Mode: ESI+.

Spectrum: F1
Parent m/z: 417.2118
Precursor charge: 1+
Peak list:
> (116.0700 m/z, 9) <C5H10NO2+>
> (120.0785 m/z, 5) <C8H10N+>
> (127.0851 m/z, 17) <C6H11N2O+>
> (155.0804 m/z, 29) <C7H11N2O2+>
> (263.1378 m/z, 22) <C14H19N2O3+>
> (274.1528 m/z, 10) <C15H20N3O2+>
> (302.1491 m/z, 99) <C16H20N3O3+>
> (303.1530 m/z, 18)
> (417.2120 m/z, 100) <C21H29N4O5+ (precursor)>
Result: Likely formula C21H28N4O5 ([M+H]+, ion C21H29N4O5+). Class: Polypeptides. Eluted at 2.7 min.
Structure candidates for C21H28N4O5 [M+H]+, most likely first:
NCC(=O)N1CCCC1C(=O)NC(Cc1ccccc1)C(=O)N1CCCC1C(=O)O (in silico): 0.16
none of these: 0.84

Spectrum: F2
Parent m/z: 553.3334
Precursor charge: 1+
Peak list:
> (183.1495 m/z, 5) <C10H19N2O+>
> (212.1025 m/z, 19) <C9H14N3O3+>
> (229.1541 m/z, 36) <C11H21N2O3+>
> (245.1123 m/z, 5)
> (267.1351 m/z, 5)
> (325.1871 m/z, 16) <C15H25N4O4+>
> (326.1648 m/z, 4) <C10H24N5O7+>
> (343.2128 m/z, 7)
> (440.2505 m/z, 10)
> (553.3351 m/z, 100) <C26H45N6O7+ (precursor)>
Result: Likely formula C26H44N6O7 ([M+H]+, ion C26H45N6O7+). Eluted at 2.7 min.

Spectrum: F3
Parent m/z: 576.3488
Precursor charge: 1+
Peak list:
> (110.0721 m/z, 5)
> (178.1350 m/z, 9)
> (183.1474 m/z, 15) <C10H19N2O+>
> (211.1443 m/z, 34) <C11H19N2O2+>
> (223.1544 m/z, 26)
> (251.1492 m/z, 35)
> (252.1574 m/z, 5)
> (326.2074 m/z, 22)
> (461.2871 m/z, 7)
> (576.3478 m/z, 100) <C28H46N7O6+ (precursor)>
Result: Likely formula C28H45N7O6 ([M+H]+, ion C28H46N7O6+). Class: Polypeptides. Eluted at 2.7 min.
Structure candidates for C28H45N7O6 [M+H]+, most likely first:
CC(C)CC(NC(=O)C1CCCN1C(=O)C(CC(C)C)NC(=O)C(N)Cc1cnc[nH]1)C(=O)N1CCCC1C(=O)O: 0.13
CCC(C)C(NC(=O)C1CCCN1C(=O)C(NC(=O)C(N)Cc1cnc[nH]1)C(C)CC)C(=O)N1CCCC1C(=O)O (in silico): 0.04
CCC(C)C(NC(=O)C(N)Cc1cnc[nH]1)C(=O)N1CCCC1C(=O)NC(CC(C)C)C(=O)N1CCCC1C(=O)O (in silico): 0.03
none of these: 0.80

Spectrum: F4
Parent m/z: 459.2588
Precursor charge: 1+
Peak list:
> (150.0595 m/z, 10)
> (169.1322 m/z, 13) <C9H17N2O+>
> (197.1264 m/z, 32) <C10H17N2O2+>
> (229.1539 m/z, 16) <C11H21N2O3+>
> (251.1437 m/z, 8) <C18H19O+>
> (263.1374 m/z, 66) <C14H19N2O3+>
> (264.1379 m/z, 13)
> (360.1896 m/z, 54) <C19H26N3O4+>
> (361.1948 m/z, 12)
> (459.2567 m/z, 100) <C24H35N4O5+ (precursor)>
Result: Likely formula C24H34N4O5 ([M+H]+, ion C24H35N4O5+). Class: Polypeptides. Eluted at 2.8 min.
Structure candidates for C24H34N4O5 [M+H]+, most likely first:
CC(C)C(N)C(=O)N1CCCC1C(=O)N1CCCC1C(=O)NC(Cc1ccccc1)C(=O)O (in silico): 0.23
none of these: 0.77

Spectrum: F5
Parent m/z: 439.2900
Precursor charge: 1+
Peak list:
> (98.0603 m/z, 3) <C5H8NO+>
> (183.1464 m/z, 22) <C10H19N2O+>
> (195.1101 m/z, 4)
> (211.1439 m/z, 37) <C11H19N2O2+>
> (229.1517 m/z, 56) <C11H21N2O3+>
> (230.1546 m/z, 7)
> (308.1964 m/z, 7)
> (326.2071 m/z, 48)
> (327.2090 m/z, 13)
> (439.2921 m/z, 100) <C22H39N4O5+ (precursor)>
Result: Likely formula C22H38N4O5 ([M+H]+, ion C22H39N4O5+). Class: Polypeptides. Eluted at 2.8 min.
Structure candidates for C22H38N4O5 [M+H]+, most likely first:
CC(C)CC(N)C(=O)N1CCCC1C(=O)N1CCCC1C(=O)NC(CC(C)C)C(=O)O: 0.09
CCC(C)C(N)C(=O)N1CCCC1C(=O)N1CCCC1C(=O)NC(CC(C)C)C(=O)O (in silico): 0.07
CCC(C)C(NC(=O)C1CCCN1C(=O)C1CCCN1C(=O)C(N)CC(C)C)C(=O)O (in silico): 0.04
CCC(C)C(N)C(=O)N1CCCC1C(=O)N1CCCC1C(=O)NC(C(=O)O)C(C)CC (in silico): 0.04
none of these: 0.76

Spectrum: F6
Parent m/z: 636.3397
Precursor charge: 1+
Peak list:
> (136.0707 m/z, 7) <C3H10N3O3+>
> (233.1270 m/z, 71) <C13H17N2O2+>
> (233.1658 m/z, 11) <C14H21N2O+>
> (234.1288 m/z, 21)
> (261.1175 m/z, 30) <C9H17N4O5+>
> (261.1590 m/z, 20) <C15H21N2O2+>
> (279.1321 m/z, 19) <C14H19N2O4+>
> (376.1837 m/z, 100)
> (521.2687 m/z, 11) <C29H37N4O5+>
> (636.3391 m/z, 41) <C34H46N5O7+ (precursor)>
Result: Likely formula C34H45N5O7 ([M+H]+, ion C34H46N5O7+). Eluted at 3.1 min.
Structure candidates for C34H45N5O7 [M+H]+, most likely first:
CCC(C)C(NC(=O)C(N)Cc1ccccc1)C(=O)N1CCCC1C(=O)NC(Cc1ccc(O)cc1)C(=O)N1CCCC1C(=O)O (in silico): 0.12
CC(C)CC(NC(=O)C(N)Cc1ccccc1)C(=O)N1CCCC1C(=O)NC(Cc1ccc(O)cc1)C(=O)N1CCCC1C(=O)O (in silico): 0.03
none of these: 0.85

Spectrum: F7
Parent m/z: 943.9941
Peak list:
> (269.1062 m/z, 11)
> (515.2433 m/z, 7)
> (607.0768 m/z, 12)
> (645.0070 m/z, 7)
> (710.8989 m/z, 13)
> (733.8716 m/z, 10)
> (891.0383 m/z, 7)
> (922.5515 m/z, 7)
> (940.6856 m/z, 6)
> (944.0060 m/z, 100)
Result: No confident match or formula. Eluted at 5.5 min.

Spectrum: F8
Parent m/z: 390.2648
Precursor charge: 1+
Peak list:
> (149.0264 m/z, 6) <C5H9O3S+>
> (166.0543 m/z, 91) <C5H12NO3S+>
> (260.1204 m/z, 11)
> (280.2622 m/z, 15) <C18H34NO+>
> (312.1931 m/z, 5)
> (326.2675 m/z, 65) <C19H36NO3+>
> (327.2733 m/z, 21)
> (372.2495 m/z, 6)
> (373.2407 m/z, 11) <C20H37O4S+>
> (390.2661 m/z, 100) <C20H40NO4S+ (precursor)>
Result: Likely formula C20H39NO4S ([M+H]+, ion C20H40NO4S+). Class: Carboxylic acids and derivatives. Eluted at 5.9 min.
Structure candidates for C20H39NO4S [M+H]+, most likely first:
4-methylsulfinyl-2-(pentadecanoylamino)butanoic acid, CCCCCCCCCCCCCCC(=O)NC(CCS(C)=O)C(=O)O (in silico): 0.14
none of these: 0.86

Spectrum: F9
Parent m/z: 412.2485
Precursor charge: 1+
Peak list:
> (169.0804 m/z, 7)
> (214.9357 m/z, 8)
> (301.1338 m/z, 11)
> (307.1320 m/z, 11)
> (348.2477 m/z, 21) <C19H35NNaO3+>
> (348.9465 m/z, 8)
> (349.2723 m/z, 14) <C20H38NaO3+>
> (355.1231 m/z, 13)
> (393.0950 m/z, 8)
> (412.2502 m/z, 100) <C20H39NNaO4S+ (precursor)>
Result: Likely formula C20H39NO4S ([M+Na]+, ion C20H39NNaO4S+). Class: Carboxylic acids and derivatives. This ion alone may not settle the call. Eluted at 5.9 min.

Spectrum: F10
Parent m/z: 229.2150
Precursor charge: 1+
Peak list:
> (80.9477 m/z, 8)
> (85.0998 m/z, 13) <C6H13+>
> (89.0593 m/z, 17)
> (95.0867 m/z, 18) <C7H11+>
> (101.0592 m/z, 11) <C5H9O2+>
> (117.0881 m/z, 10)
> (123.1151 m/z, 8) <C9H15+>
> (191.1728 m/z, 6)
> (209.1869 m/z, 8)
> (229.2167 m/z, 100) <C14H29O2+ (precursor)>
Result: Likely formula C14H28O2 ([M+H]+, ion C14H29O2+). Class: Fatty Acyls. Eluted at 7.0 min.
Structure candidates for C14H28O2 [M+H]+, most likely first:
Dodecyl acetate, CCCCCCCCCCCCOC(C)=O: 0.30
Decyl butyrate, CCCCCCCCCCOC(=O)CCC: 0.08
Myristic acid, CCCCCCCCCCCCCC(=O)O: 0.08
none of these: 0.54

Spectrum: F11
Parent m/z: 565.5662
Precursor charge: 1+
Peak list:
> (281.2919 m/z, 24) <C18H37N2+>
> (282.2785 m/z, 100) <C18H36NO+>
> (299.3019 m/z, 32) <C18H39N2O+>
> (309.3220 m/z, 30) <C20H41N2+>
> (310.3046 m/z, 60)
> (311.3172 m/z, 19)
> (327.3300 m/z, 36)
> (416.2433 m/z, 17)
> (562.3307 m/z, 21)
> (565.5587 m/z, 60) <C36H73N2O2+ (precursor)>
Result: Likely formula C36H72N2O2 ([M+H]+, ion C36H73N2O2+). Eluted at 9.0 min.
Structure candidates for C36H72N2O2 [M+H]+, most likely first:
N-[2-(hexadecanoylamino)ethyl]octadecanamide, CCCCCCCCCCCCCCCCCC(=O)NCCNC(=O)CCCCCCCCCCCCCCC: 0.55
none of these: 0.45

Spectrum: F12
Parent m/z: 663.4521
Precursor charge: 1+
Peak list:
> (251.0449 m/z, 9)
> (265.1766 m/z, 9)
> (327.0739 m/z, 31) <C18H16O4P+>
> (383.1421 m/z, 32) <C22H24O4P+>
> (439.1998 m/z, 58) <C26H32O4P+>
> (495.2691 m/z, 87) <C30H40O4P+>
> (496.2685 m/z, 32)
> (551.3253 m/z, 27) <C34H48O4P+>
> (607.3872 m/z, 47) <C38H56O4P+>
> (663.4483 m/z, 100) <C42H64O4P+ (precursor)>
Result: C42H63O4P, [M+H]+: Tris(2,4-di-tert-butylphenyl)phosphate or an isomer (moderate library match). CC(C)(C)c1ccc(OP(=O)(Oc2ccc(C(C)(C)C)cc2C(C)(C)C)Oc2ccc(C(C)(C)C)cc2C(C)(C)C)c(C(C)(C)C)c1. Belongs to Organic phosphoric acids and derivatives. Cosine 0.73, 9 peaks. Eluted at 9.3 min.

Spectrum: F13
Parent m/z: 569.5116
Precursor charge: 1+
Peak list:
> (95.0860 m/z, 10) <C7H11+>
> (243.2280 m/z, 7)
> (299.2564 m/z, 100) <C18H35O3+>
> (300.2575 m/z, 28)
> (301.2588 m/z, 10)
> (327.2897 m/z, 73) <C20H39O3+>
> (328.2927 m/z, 21)
> (551.4977 m/z, 46) <C35H67O4+>
> (552.5033 m/z, 19)
> (553.5114 m/z, 8)
Result: The ion is C35H69O5+. Class: Glycerolipids. Eluted at 9.3 min.

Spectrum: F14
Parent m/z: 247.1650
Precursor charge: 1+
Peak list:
> (80.9488 m/z, 5)
> (124.0860 m/z, 100) <C6H10N3+>
> (162.9040 m/z, 5)
> (165.1195 m/z, 8)
> (188.0931 m/z, 5) <C9H10N5+>
> (189.1175 m/z, 5)
> (247.1656 m/z, 34) <C12H19N6+ (precursor)>
Result: The ion is C12H19N6+. Eluted at 9.8 min.

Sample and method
Source: Staphylococcus aureus
Acquired on: maXis
Preparation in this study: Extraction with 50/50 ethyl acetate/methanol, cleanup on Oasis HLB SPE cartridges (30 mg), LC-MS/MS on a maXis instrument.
Clinical group: atopic dermatitis
Material: bacterial isolate extract
Extract: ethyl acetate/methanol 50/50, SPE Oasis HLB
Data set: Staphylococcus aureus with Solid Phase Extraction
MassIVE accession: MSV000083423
